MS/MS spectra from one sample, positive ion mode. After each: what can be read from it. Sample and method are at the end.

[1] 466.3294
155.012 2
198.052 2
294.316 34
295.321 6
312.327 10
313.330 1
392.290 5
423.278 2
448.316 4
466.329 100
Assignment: C23H48NO6P, seen as [M+H]+: LPE O-18:1. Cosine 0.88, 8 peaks. tR 565 s.
Peak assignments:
  466.329: C23H49NO6P+ (precursor)
  312.327: C20H42NO+
  294.316: C20H40N+
  198.052: C5H13NO5P+

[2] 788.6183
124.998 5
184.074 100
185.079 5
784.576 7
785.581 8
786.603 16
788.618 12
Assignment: phosphatidylcholine; PC 36:1; C44H86NO8P; [M+H]+. tR 719 s.
Peak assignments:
  788.618: C44H87NO8P+ (precursor)
  184.074: C5H15NO4P+

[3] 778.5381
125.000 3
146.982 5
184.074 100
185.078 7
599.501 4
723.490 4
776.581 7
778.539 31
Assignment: C44H77NO8P+; most likely C44H76NO8P as [M+H]+. No structure assigned. Likely class: Glycerophospholipids. Confidence 0.94. tR 735 s.
Peak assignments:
  778.539: C44H77NO8P+ (precursor)
  184.074: C5H15NO4P+

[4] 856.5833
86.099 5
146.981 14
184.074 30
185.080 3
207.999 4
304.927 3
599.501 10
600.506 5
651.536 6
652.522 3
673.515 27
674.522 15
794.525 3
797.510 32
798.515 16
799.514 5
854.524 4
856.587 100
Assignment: Composition C48H84NNaO8P+; not identified further. Confidence 0.97. tR 687 s.
Peak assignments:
  856.587: C48H84NNaO8P+ (precursor)
  797.510: C45H75NaO8P+ loss of C3H9N
  599.501: C37H68NaO4+
  207.999: C3H8NNaO6P+

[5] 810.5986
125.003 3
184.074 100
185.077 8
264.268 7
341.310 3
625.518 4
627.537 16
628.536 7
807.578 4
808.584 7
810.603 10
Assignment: Fragments are those of a phosphatidylcholine. Mass fits PC 38:4, C46H84NO8P, as [M+H]+. tR 689 s.
Peak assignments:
  810.603: C46H85NO8P+ (precursor)
  627.537: C41H71O4+
  264.268: C18H34N+
  184.074: C5H15NO4P+

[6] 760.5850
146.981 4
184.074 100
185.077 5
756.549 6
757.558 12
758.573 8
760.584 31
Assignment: C42H83NO8P+; most likely C42H82NO8P as [M+H]+. No structure assigned. Confidence 0.93. tR 696 s.
Peak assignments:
  760.584: C42H83NO8P+ (precursor)
  184.074: C5H15NO4P+

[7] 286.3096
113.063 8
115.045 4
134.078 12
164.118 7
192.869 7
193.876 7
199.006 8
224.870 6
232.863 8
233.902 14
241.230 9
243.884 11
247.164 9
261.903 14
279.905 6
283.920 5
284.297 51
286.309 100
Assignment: No confident match or formula. tR 671 s.

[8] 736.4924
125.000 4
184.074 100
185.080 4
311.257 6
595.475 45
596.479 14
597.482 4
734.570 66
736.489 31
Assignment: Composition C41H71NO8P+; not identified further. Likely class: Glycerophospholipids. Confidence 1.00. tR 729 s.
Peak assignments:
  736.489: C41H71NO8P+ (precursor)
  595.475: C39H63O4+
  184.074: C5H15NO4P+

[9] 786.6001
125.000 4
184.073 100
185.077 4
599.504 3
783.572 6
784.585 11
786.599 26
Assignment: Composition C44H85NO8P+; not identified further. Likely class: Glycerophospholipids. Confidence 1.00. tR 664 s.
Peak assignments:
  786.599: C44H85NO8P+ (precursor)
  184.073: C5H15NO4P+
  125.000: C2H6O4P+

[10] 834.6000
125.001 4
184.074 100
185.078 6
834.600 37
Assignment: Lipid PC 40:6 (C48H84NO8P, [M+H]+); chains and positions are not fixed. Confidence 0.98. tR 574 s.
Peak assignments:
  834.600: C48H85NO8P+ (precursor)
  184.074: C5H15NO4P+

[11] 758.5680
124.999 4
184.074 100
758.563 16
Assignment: phosphatidylcholine; PC 34:2; C42H80NO8P; [M+H]+. tR 644 s.
Peak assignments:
  184.074: C5H15NO4P+

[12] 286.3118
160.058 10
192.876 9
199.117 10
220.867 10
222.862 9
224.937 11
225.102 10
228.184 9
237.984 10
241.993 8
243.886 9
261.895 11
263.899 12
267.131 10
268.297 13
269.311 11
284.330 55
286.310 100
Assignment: No confident match or formula. tR 584 s.

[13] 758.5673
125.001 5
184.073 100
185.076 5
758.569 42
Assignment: PC 34:2, C42H80NO8P, [M+H]+; phosphatidylcholine by its class-specific fragments. tR 620 s.
Peak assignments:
  758.569: C42H81NO8P+ (precursor)
  184.073: C9H12O4+•

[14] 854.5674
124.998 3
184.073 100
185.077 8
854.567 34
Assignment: Level 3: PC 42:10 | C50H80NO8P | [M+H]+. tR 751 s.
Peak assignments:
  854.567: C50H81NO8P+ (precursor)
  184.073: C5H15NO4P+

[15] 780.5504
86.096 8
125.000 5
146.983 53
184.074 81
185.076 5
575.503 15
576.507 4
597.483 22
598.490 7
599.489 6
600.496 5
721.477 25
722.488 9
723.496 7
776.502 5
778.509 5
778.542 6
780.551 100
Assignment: Composition C42H80NNaO8P+; not identified further. Likely class: Glycerophospholipids. Confidence 0.98. tR 653 s.
Peak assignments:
  780.551: C42H80NNaO8P+ (precursor)
  723.496: C39H73NaO8P+ loss of C3H7N
  722.488: C39H72NaO8P+•
  600.496: C36H67NNaO4+
  575.503: C35H68NaO4+
  146.983: C2H5NaO4P+
  86.096: C5H12N+

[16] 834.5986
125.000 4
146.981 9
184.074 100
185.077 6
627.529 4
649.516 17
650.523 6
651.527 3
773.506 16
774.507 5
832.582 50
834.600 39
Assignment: Lipid PC 40:6 (C48H84NO8P, [M+H]+); chains and positions are not fixed. Confidence 0.96. tR 699 s.
Peak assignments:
  834.600: C48H85NO8P+ (precursor)
  184.074: C5H15NO4P+

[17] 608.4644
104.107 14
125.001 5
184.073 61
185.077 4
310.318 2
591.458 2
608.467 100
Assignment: [M+H]+ of LPC 24:0, C32H66NO7P (rule-based lipid annotation). tR 716 s.
Peak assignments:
  608.467: C32H67NO7P+ (precursor)
  184.073: C5H15NO4P+
  104.107: C5H14NO+

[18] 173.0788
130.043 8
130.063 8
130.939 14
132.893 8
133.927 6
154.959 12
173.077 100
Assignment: No annotation. tR 656 s.

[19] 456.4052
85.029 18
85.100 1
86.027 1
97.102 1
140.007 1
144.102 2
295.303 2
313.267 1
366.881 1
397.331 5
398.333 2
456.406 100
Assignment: acylcarnitine; CAR 20:0; C27H53NO4; [M+H]+. tR 624 s.
Peak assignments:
  456.406: C27H54NO4+ (precursor)
  144.102: C7H14NO2+
  97.102: C7H13+
  85.029: C4H5O2+

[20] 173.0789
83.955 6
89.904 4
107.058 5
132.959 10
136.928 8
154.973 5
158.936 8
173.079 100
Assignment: Not annotated. tR 667 s.

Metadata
Organism: Mus musculus
Instrument: Bruker impact HD (Q-TOF)
Study design: Maternal and fetal metabolites of pregnant mice at embryonic day 16.5 were profiled by LC-MS.
Sample metadata: time: embryonic day 16.5
Data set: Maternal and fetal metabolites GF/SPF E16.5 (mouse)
